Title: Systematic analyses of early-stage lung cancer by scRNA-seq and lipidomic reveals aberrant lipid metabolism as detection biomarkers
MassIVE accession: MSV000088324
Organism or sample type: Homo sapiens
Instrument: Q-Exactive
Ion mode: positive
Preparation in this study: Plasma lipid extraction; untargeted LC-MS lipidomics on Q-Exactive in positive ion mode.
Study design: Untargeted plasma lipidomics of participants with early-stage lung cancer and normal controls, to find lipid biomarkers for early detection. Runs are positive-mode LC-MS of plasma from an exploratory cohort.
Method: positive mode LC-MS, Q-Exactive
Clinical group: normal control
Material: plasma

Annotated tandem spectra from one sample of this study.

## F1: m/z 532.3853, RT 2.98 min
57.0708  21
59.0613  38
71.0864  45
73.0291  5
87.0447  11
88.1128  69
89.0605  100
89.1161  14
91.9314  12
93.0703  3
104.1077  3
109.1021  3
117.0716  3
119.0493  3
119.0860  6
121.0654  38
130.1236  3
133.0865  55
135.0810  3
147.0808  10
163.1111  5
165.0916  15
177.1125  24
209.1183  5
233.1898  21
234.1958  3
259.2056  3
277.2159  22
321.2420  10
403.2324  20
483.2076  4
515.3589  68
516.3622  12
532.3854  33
Composition C28H54NO8+; not identified further. Class: Benzene and substituted derivatives. (p = 1.00).
Peak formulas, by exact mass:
- 532.3854 precursor
- 515.3589 C28H51O8+ loss of NH3
- 403.2324 C20H35O8+
- 277.2159 C18H29O2+
- 233.1898 C16H25O+
- 209.1183 C12H17O3+
- 165.0916 C10H13O2+
- 147.0808 C10H11O+
- 121.0654 C8H9O+
- 119.0860 C9H11+
- 87.0447 C4H7O2+
- 73.0291 C3H5O2+
- 71.0864 C5H11+
- 57.0708 C4H9+

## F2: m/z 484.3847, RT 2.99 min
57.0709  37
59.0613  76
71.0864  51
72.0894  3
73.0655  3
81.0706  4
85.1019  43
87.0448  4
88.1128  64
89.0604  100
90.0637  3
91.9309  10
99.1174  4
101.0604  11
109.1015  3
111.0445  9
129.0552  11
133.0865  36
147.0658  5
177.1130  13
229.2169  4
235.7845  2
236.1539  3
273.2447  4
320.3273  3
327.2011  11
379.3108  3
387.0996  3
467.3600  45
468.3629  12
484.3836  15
Composition C24H54NO8+; not identified further. (p = 0.98).
Peak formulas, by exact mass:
- 484.3836 precursor
- 467.3600 C24H51O8+ loss of NH3
- 327.2011 C14H31O8+
- 229.2169 C14H29O2+
- 177.1130 C8H17O4+
- 147.0658 C6H11O4+
- 133.0865 C6H13O3+
- 129.0552 C6H9O3+
- 111.0445 C6H7O2+
- 101.0604 C5H9O2+
- 99.1174 C7H15+
- 89.0604 C4H9O2+
- 85.1019 C6H13+
- 71.0864 C5H11+
- 57.0709 C4H9+

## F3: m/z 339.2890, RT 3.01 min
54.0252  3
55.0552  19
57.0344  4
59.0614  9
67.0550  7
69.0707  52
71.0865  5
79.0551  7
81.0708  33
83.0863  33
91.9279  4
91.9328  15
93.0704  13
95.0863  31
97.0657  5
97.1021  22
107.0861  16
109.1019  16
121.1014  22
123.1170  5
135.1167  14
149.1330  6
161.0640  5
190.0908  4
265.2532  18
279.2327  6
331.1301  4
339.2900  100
Composition C21H39O3+; not identified further. Possibly formed in the source. (p = 1.00).
Peak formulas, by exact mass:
- 339.2900 precursor
- 279.2327 C18H31O2+ loss of C3H8O
- 265.2532 C18H33O+ loss of C3H6O2
- 149.1330 C11H17+
- 135.1167 C10H15+
- 123.1170 C9H15+
- 121.1014 C9H13+
- 109.1019 C8H13+
- 107.0861 C8H11+
- 97.1021 C7H13+
- 97.0657 C6H9O+
- 95.0863 C7H11+
- 93.0704 C7H9+
- 83.0863 C6H11+
- 81.0708 C6H9+
- 79.0551 C6H7+
- 71.0865 C5H11+
- 69.0707 C5H9+
- 67.0550 C5H7+
- 57.0344 C3H5O+
- 55.0552 C4H7+
